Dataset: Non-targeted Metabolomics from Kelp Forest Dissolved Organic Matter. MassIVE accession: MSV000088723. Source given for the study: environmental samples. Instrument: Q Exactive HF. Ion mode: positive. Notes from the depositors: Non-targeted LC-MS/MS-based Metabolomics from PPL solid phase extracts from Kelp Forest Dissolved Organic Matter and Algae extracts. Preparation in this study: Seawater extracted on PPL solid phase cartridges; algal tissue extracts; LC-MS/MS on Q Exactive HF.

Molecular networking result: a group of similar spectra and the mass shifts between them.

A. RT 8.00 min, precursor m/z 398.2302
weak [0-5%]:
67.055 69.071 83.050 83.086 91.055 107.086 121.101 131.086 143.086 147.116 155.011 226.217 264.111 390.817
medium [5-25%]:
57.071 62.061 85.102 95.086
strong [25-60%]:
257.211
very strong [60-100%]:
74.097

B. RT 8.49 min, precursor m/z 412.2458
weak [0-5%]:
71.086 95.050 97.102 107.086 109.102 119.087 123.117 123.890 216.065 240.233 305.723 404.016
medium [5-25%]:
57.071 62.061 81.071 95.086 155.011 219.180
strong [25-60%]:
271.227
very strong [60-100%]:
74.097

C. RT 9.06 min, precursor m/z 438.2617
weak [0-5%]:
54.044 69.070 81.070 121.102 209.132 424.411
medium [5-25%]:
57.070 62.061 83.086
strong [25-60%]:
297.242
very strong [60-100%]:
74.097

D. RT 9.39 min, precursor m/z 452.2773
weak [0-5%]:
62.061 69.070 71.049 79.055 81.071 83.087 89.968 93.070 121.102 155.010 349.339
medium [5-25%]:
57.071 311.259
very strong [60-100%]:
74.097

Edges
C = A +C3H4 (40.031)
B = A +CH2 (14.016)
D = A +C4H6 (54.047)

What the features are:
A: Fragments: 257.211 C15H29O3+, 74.097 C4H12N+. Fragments are those of a lysophosphatidylethanolamine. Mass fits LPE 12:0, C17H36NO7P, as [M+H]+.
C: Level 3: LPE 15:1 | C20H40NO7P | [M+H]+.
B: Peaks explained: 271.227 C16H31O3+, 95.086 C7H11+, 81.071 C6H9+, 74.097 C4H12N+, 62.061 C2H8NO+, 57.071 C4H9+. Level 3: LPE 13:0 | C18H38NO7P | [M+H]+. The spectrum gives chain length, not branching or attachment site.
D: Likely formula C21H42NO7P ([M+H]+, ion C21H43NO7P+). Likely class: Glycerophospholipids.
